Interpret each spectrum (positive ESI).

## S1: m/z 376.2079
data = [(82.0653, 71, "C5H8N+"), (84.0446, 98, "C4H6NO+"), (86.0600, 53, "C4H8NO+"), (97.0761, 437, "C5H9N2+"), (124.0757, 56, "C7H10NO+"), (127.0866, 155, "C6H11N2O+"), (128.0706, 50, "C6H10NO2+"), (139.0863, 91, "C7H11N2O+"), (149.0600, 55, "C9H9O2+"), (169.0975, 62, "C8H13N2O2+"), (194.0810, 112, "C10H12NO3+ (loss of C6H18N2O4)"), (201.1232, 248, "C9H17N2O3+ (loss of C7H13NO4)"), (235.1087, 134), (243.1342, 193, "C11H19N2O4+ (loss of C5H11NO3)"), (267.1340, 180, "C13H19N2O4+ (loss of C3H11NO3)"), (295.1183, 51), (309.1445, 148, "C15H21N2O5+ (loss of CH9NO2)"), (317.1709, 516, "C14H25N2O6+ (loss of C2H5NO)"), (323.1126, 50), (344.1833, 125), (359.1815, 789, "C16H27N2O7+ (loss of NH3)"), (376.2096, 1000, "C16H30N3O7+ (precursor)")]
Interpretation: Precursor ion composition C16H30N3O7+; no structure assigned. Retention time: 2.8 min.

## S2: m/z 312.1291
data = [(97.0284, 148, "C5H5O2+"), (111.0441, 80, "C6H7O2+"), (125.0234, 269, "C6H5O3+ (loss of C5H17NO6)"), (127.0390, 1000, "C6H7O3+ (loss of C5H15NO6)"), (135.0076, 178), (139.0390, 157, "C7H7O3+ (loss of C4H15NO6)"), (143.0339, 112, "C6H7O4+ (loss of C5H15NO5)"), (153.0182, 128, "C7H5O4+ (loss of C4H17NO5)"), (155.0339, 211, "C7H7O4+ (loss of C4H15NO5)"), (157.0495, 275, "C7H9O4+ (loss of C4H13NO5)"), (167.0339, 566, "C8H7O4+ (loss of C3H15NO5)"), (171.0289, 134, "C7H7O5+ (loss of C4H15NO4)"), (185.0444, 694, "C8H9O5+ (loss of C3H13NO4)"), (195.0287, 370, "C9H7O5+ (loss of C2H15NO4)"), (213.0393, 636, "C9H9O6+ (loss of C2H13NO3)"), (227.0549, 390, "C10H11O6+ (loss of CH11NO3)"), (231.0499, 906, "C9H11O7+ (loss of C2H11NO2)"), (245.0657, 433, "C10H13O7+ (loss of CH9NO2)"), (263.0762, 879, "C10H15O8+ (loss of CH7NO)"), (294.0985, 102), (294.1361, 104), (295.1285, 96)]
Interpretation: Ion C11H22NO9+, likely [M+NH4]+ of C11H18O9; structure open. Estimated probability 0.98. Retention time: 2.9 min.

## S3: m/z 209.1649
data = [(82.0655, 108, "C5H8N+ (loss of C7H13NO)"), (83.0856, 152, "C6H11+ (loss of C6H10N2O)"), (89.0597, 151), (93.0700, 87, "C7H9+ (loss of C5H12N2O)"), (100.1121, 659, "C6H14N+ (loss of C6H7NO)"), (103.0754, 120), (105.0700, 134, "C8H9+ (loss of C4H12N2O)"), (110.0598, 128, "C6H8NO+ (loss of C6H13N)"), (119.0857, 96, "C9H11+ (loss of C3H10N2O)"), (123.0804, 572, "C8H11O+ (loss of C4H10N2)"), (127.0862, 84, "C6H11N2O+ (loss of C6H10)"), (135.0807, 113, "C9H11O+ (loss of C3H10N2)"), (139.0754, 111), (139.0867, 182, "C7H11N2O+ (loss of C5H10)"), (147.0805, 81), (149.0598, 101), (164.1070, 866, "C10H14NO+ (loss of C2H7N)"), (177.1124, 85), (181.0851, 97), (191.1248, 156), (192.1018, 603), (209.1654, 1000, "C12H21N2O+ (precursor)")]
Interpretation: Composition C12H21N2O+; not identified further. Estimated probability 0.96. Retention time: 3.0 min.

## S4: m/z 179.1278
data = [(89.0597, 1000, "C4H9O2+ (loss of C4H10O2)"), (91.0753, 32), (103.0753, 20), (117.0909, 663, "C6H13O2+ (loss of C2H6O2)"), (133.0858, 130, "C6H13O3+ (loss of C2H6O)"), (179.1282, 22, "C8H19O4+ (precursor)")]
Interpretation: Composition C8H19O4+; not identified further. Likely class: Organooxygen compounds. Estimated probability 1.00. Retention time: 3.0 min.

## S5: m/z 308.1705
data = [(85.0285, 121, "C4H5O2+"), (86.0601, 86, "C4H8NO+"), (88.0758, 93, "C4H10NO+"), (104.0706, 108, "C4H10NO2+"), (108.0444, 189, "C6H6NO+"), (112.0757, 95, "C6H10NO+ (loss of C7H16O6)"), (124.0756, 82, "C7H10NO+ (loss of C6H16O6)"), (134.0600, 125, "C8H8NO+ (loss of C5H18O6)"), (139.0389, 69, "C7H7O3+ (loss of C6H19NO4)"), (140.0706, 425, "C7H10NO2+ (loss of C6H16O5)"), (152.0706, 233, "C8H10NO2+ (loss of C5H16O5)"), (158.0813, 75, "C7H12NO3+ (loss of C6H14O4)"), (160.0967, 91, "C7H14NO3+ (loss of C6H12O4)"), (166.0862, 70, "C9H12NO2+ (loss of C4H14O5)"), (172.0968, 101, "C8H14NO3+ (loss of C5H12O4)"), (182.0813, 77), (194.0811, 134, "C10H12NO3+ (loss of C3H14O4)"), (212.0917, 288, "C10H14NO4+ (loss of C3H12O3)"), (226.1072, 118, "C11H16NO4+ (loss of C2H10O3)"), (244.1179, 445, "C11H18NO5+ (loss of C2H8O2)"), (258.1332, 69, "C12H20NO5+ (loss of CH6O2)"), (276.1443, 1000, "C12H22NO6+ (loss of CH4O)")]
Interpretation: Best ion formula, uncertain: C13H26NO7+. This ion alone may not settle the call. Estimated probability 0.61. Retention time: 3.1 min.

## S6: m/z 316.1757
data = [(86.0965, 732, "C5H12N+"), (87.0441, 751, "C4H7O2+"), (95.0490, 114, "C6H7O+"), (116.1070, 1000, "C6H14NO+"), (126.0914, 90, "C7H12NO+ (loss of C8H14O5)"), (151.0390, 580, "C8H7O3+ (loss of C7H19NO3)"), (175.0970, 152, "C8H15O4+ (loss of C7H11NO2)"), (177.0908, 125), (183.0652, 692, "C9H11O4+ (loss of C6H15NO2)"), (191.1068, 91, "C12H15O2+ (loss of C3H11NO4)"), (206.0812, 143), (235.0967, 200, "C13H15O4+ (loss of C2H11NO2)"), (242.1396, 131, "C12H20NO4+ (loss of C3H6O2)"), (253.1062, 115, "C13H17O5+ (loss of C2H9NO)"), (256.1161, 141), (263.0922, 159), (263.1257, 107), (272.1632, 117), (281.1017, 313), (281.1380, 91, "C15H21O5+ (loss of H2O + NH3)"), (298.1657, 498, "C15H24NO5+ (loss of H2O)"), (299.1128, 204)]
Interpretation: Best ion formula, uncertain: C15H26NO6+. Estimated probability 0.87. Retention time: 3.1 min.

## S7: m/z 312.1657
data = [(75.0443, 193, "C3H7O2+"), (87.0441, 241, "C4H7O2+"), (93.0335, 465, "C6H5O+"), (109.0648, 139, "C7H9O+"), (111.0440, 328, "C6H7O2+"), (121.0284, 366, "C7H5O2+ (loss of C5H21NO6)"), (125.0596, 195, "C7H9O2+ (loss of C5H17NO6)"), (135.0439, 156, "C8H7O2+ (loss of C4H19NO6)"), (139.0389, 1000, "C7H7O3+ (loss of C5H19NO5)"), (143.0703, 149, "C7H11O3+ (loss of C5H15NO5)"), (153.0546, 647, "C8H9O3+ (loss of C4H17NO5)"), (167.0702, 179, "C9H11O3+ (loss of C3H15NO5)"), (169.0495, 265, "C8H9O4+ (loss of C4H17NO4)"), (171.0651, 787, "C8H11O4+ (loss of C4H15NO4)"), (181.0494, 492, "C9H9O4+ (loss of C3H17NO4)"), (195.0651, 396, "C10H11O4+ (loss of C2H15NO4)"), (213.0757, 940, "C10H13O5+ (loss of C2H13NO3)"), (227.0913, 331, "C11H15O5+ (loss of CH11NO3)"), (231.0862, 930, "C10H15O6+ (loss of C2H11NO2)"), (245.1019, 892, "C11H17O6+ (loss of CH9NO2)"), (263.1125, 151, "C11H19O7+ (loss of CH7NO)"), (294.0973, 176)]
Interpretation: Ion C12H26NO8+, likely [M+NH4]+ of C12H22O8; structure open. Estimated probability 0.92. Retention time: 3.2 min.

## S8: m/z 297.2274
data = [(117.0910, 311, "C6H13O2+ (loss of C8H20O4)"), (124.0757, 21), (131.1066, 348, "C7H15O2+ (loss of C7H18O4)"), (133.1012, 22), (149.1172, 1000, "C7H17O3+ (loss of C7H16O3)"), (163.0753, 21), (177.0905, 23), (233.0790, 25), (234.1131, 26), (237.1249, 30), (265.1185, 24), (279.1346, 71), (279.1711, 23), (280.1185, 49), (297.2237, 29, "C14H33O6+ (precursor)")]
Interpretation: Composition C14H33O6+; not identified further. Estimated probability 0.98. Retention time: 3.2 min.

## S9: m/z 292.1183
data = [(83.0494, 64, "C5H7O+"), (95.0490, 121, "C6H7O+ (loss of C9H11NO4)"), (97.0647, 130, "C6H9O+ (loss of C9H9NO4)"), (113.0595, 66, "C6H9O2+ (loss of C9H9NO3)"), (115.0754, 116, "C6H11O2+ (loss of C9H7NO3)"), (124.0757, 54, "C7H10NO+ (loss of C8H8O4)"), (126.0549, 63, "C6H8NO2+ (loss of C9H10O3)"), (131.0703, 87, "C6H11O3+ (loss of C9H7NO2)"), (156.1019, 225, "C8H14NO2+ (loss of C7H4O3)"), (186.0906, 65, "C12H12NO+ (loss of C3H6O4)"), (214.0862, 174, "C13H12NO2+ (loss of C2H6O3)"), (218.1176, 54, "C13H16NO2+ (loss of C2H2O3)"), (231.0894, 88, "C13H13NO3+•"), (239.1276, 103), (242.0816, 91, "C14H12NO3+ (loss of CH6O2)"), (242.1383, 117), (246.1123, 252, "C14H16NO3+ (loss of CH2O2)"), (260.1282, 61), (274.1071, 865, "C15H16NO4+ (loss of H2O)"), (274.1439, 139), (274.1807, 64), (292.1187, 1000, "C15H18NO5+ (precursor)")]
Interpretation: Composition C15H18NO5+; not identified further. Estimated probability 1.00. Retention time: 3.2 min.

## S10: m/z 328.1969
data = [(83.0494, 39), (89.0598, 101, "C4H9O2+"), (99.0441, 1000, "C5H7O2+"), (117.0546, 295, "C5H9O3+"), (133.0860, 65, "C6H13O3+ (loss of C7H17NO5)"), (161.0811, 54, "C7H13O4+ (loss of C6H17NO4)"), (184.0901, 29), (205.1069, 32), (247.0965, 44), (250.1066, 31), (264.1246, 32), (265.1075, 51), (267.1445, 44, "C11H23O7+ (loss of C2H7NO)"), (275.0933, 40), (275.1257, 39), (278.1046, 30), (292.1194, 39), (293.1029, 72), (310.1298, 71), (310.1655, 34), (311.1144, 87), (311.1689, 41)]
Interpretation: Ion C13H30NO8+, likely [M+NH4]+ of C13H26O8; structure open. Estimated probability 0.97. Retention time: 3.4 min.

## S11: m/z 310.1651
data = [(88.0394, 180, "C3H6NO2+"), (99.0441, 95, "C5H7O2+"), (127.0391, 57, "C6H7O3+ (loss of C10H17NO2)"), (143.0703, 94, "C7H11O3+ (loss of C9H13NO2)"), (149.0959, 58, "C10H13O+ (loss of C6H11NO4)"), (165.0911, 59, "C10H13O2+ (loss of C6H11NO3)"), (191.1061, 52, "C12H15O2+ (loss of C4H9NO3)"), (192.1018, 58, "C11H14NO2+ (loss of C5H10O3)"), (246.1122, 56, "C14H16NO3+ (loss of C2H8O2)"), (250.1442, 81, "C14H20NO3+ (loss of C2H4O2)"), (252.1223, 64, "C13H18NO4+ (loss of C3H6O)"), (260.0914, 39), (264.1239, 54, "C14H18NO4+ (loss of C2H6O)"), (274.1084, 45), (278.1009, 171), (292.0826, 55), (292.1186, 145), (292.1556, 83), (292.1913, 53), (293.1113, 37), (293.1528, 65), (310.1656, 1000, "C16H24NO5+ (precursor)")]
Interpretation: Composition C16H24NO5+; not identified further. Estimated probability 0.91. Retention time: 3.4 min.

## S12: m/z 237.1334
data = [(87.0441, 224, "C4H7O2+ (loss of C6H14O4)"), (89.0598, 126, "C4H9O2+ (loss of C6H12O4)"), (99.0441, 1000, "C5H7O2+ (loss of C5H14O4)"), (117.0546, 57, "C5H9O3+ (loss of C5H12O3)"), (131.0702, 65, "C6H11O3+ (loss of C4H10O3)"), (133.0859, 36), (205.1075, 65, "C9H17O5+ (loss of CH4O)")]
Interpretation: Ion C10H21O6+, likely [M+H]+ of C10H20O6; structure open. Likely class: Carboxylic acids and derivatives. Estimated probability 0.99. Retention time: 3.4 min.
Chance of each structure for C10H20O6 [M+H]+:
methyl 3-[2-[2-(2-hydroxyethoxy)ethoxy]ethoxy]propanoate, COC(=O)CCOCCOCCOCCO, p=0.07
COCCOC(=O)CCOCCOCCO (in silico), p=0.04
not listed, p=0.89

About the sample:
Source given for the study: environmental samples
MS platform: Q Exactive
Study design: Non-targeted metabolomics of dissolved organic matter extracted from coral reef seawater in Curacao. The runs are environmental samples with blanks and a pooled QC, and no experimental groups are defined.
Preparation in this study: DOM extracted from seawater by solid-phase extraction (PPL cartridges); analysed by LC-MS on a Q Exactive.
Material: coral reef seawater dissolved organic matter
Setting: coral reef
Extract: solid-phase extraction (PPL)
Method: Q Exactive LC-MS
Dataset: DOM - Curacao Coral Reef
Accession: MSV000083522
